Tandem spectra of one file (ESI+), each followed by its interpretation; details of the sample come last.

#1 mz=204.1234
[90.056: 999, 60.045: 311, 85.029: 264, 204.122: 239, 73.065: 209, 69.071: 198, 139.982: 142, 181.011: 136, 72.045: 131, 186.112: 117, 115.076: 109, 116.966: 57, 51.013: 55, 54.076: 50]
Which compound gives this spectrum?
Ion formula C9H18NO4+; adduct and structure open. Class: Carboxylic acids and derivatives. Confidence 0.96. RT = 4.5 min.
Annotated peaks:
204.122 precursor
186.112 C9H16NO3+
115.076 C6H11O2+
90.056 C3H8NO2+
85.029 C4H5O2+
73.065 C4H9O+
72.045 C3H6NO+
69.071 C5H9+
60.045 C2H6NO+

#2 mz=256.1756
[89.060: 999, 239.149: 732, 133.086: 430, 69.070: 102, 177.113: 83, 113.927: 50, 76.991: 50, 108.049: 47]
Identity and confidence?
[M+NH4]+ of C10H22O6: pentaethylene glycol, OCCOCCOCCOCCOCCO. Class: Organooxygen compounds. Confidence 0.90. RT = 4.6 min.
Annotated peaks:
177.113 C8H17O4+ (piece *CCOCCOCCOCCO)
133.086 C6H13O3+ (piece *CCOCCOCCO)
89.060 C4H9O2+ (piece *CCOCCO)
69.070 C5H9+
Possible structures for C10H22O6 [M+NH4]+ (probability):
pentaethylene glycol, OCCOCCOCCOCCOCCO, p=90%
none of these, p=10%

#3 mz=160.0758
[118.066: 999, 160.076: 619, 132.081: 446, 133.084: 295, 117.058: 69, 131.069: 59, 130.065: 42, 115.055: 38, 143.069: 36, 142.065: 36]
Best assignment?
Likely formula C10H9NO ([M+H]+, ion C10H10NO+). Class: Indoles and derivatives. Confidence 0.95. RT = 4.6 min.
Annotated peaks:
160.076 precursor
132.081 C9H10N+
130.065 C9H8N+
118.066 C8H8N+
Possible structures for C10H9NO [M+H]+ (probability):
Indole-3-acetaldehyde, O=CCc1c[nH]c2ccccc12, p=29%
none of these, p=71%

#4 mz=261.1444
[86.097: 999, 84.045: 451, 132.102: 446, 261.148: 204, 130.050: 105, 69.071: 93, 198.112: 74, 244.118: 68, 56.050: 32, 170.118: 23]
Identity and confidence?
C11H20N2O5, seen as [M+H]+. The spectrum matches gamma-Glutamylleucine, CC(C)CC(N=C(O)CCC(N)C(=O)O)C(=O)O (MSI level 2). Regioisomers cannot be ruled out by MS2. Belongs to Carboxylic acids and derivatives. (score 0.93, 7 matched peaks). RT = 4.6 min.
Annotated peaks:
261.148 precursor
198.112 C10H16NO3+
170.118 C9H16NO2+
132.102 C6H14NO2+
130.050 C5H8NO3+
86.097 C5H12N+
84.045 C4H6NO+
56.050 C3H6N+

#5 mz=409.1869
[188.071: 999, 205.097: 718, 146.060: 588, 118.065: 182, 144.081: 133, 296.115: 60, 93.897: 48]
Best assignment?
Ion formula C22H25N4O4+; adduct and structure open. Class: Indoles and derivatives. Confidence 0.99. RT = 4.6 min.
Annotated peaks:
205.097 C11H13N2O2+
188.071 C11H10NO2+
146.060 C9H8NO+
144.081 C10H10N+
118.065 C8H8N+

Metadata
Organism: Mus musculus
Instrument: Q Exactive
Preparation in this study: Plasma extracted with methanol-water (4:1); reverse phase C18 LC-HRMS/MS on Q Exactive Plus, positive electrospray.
Sample: treatment: antibiotics; material: blood plasma; health: healthy; method: C18 positive, Q Exactive Plus; extract: methanol-water (4:1); strain: C57Bl/6j
Project: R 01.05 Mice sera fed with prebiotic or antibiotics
Keywords: C57Bl/6, Mice, plasma
MassIVE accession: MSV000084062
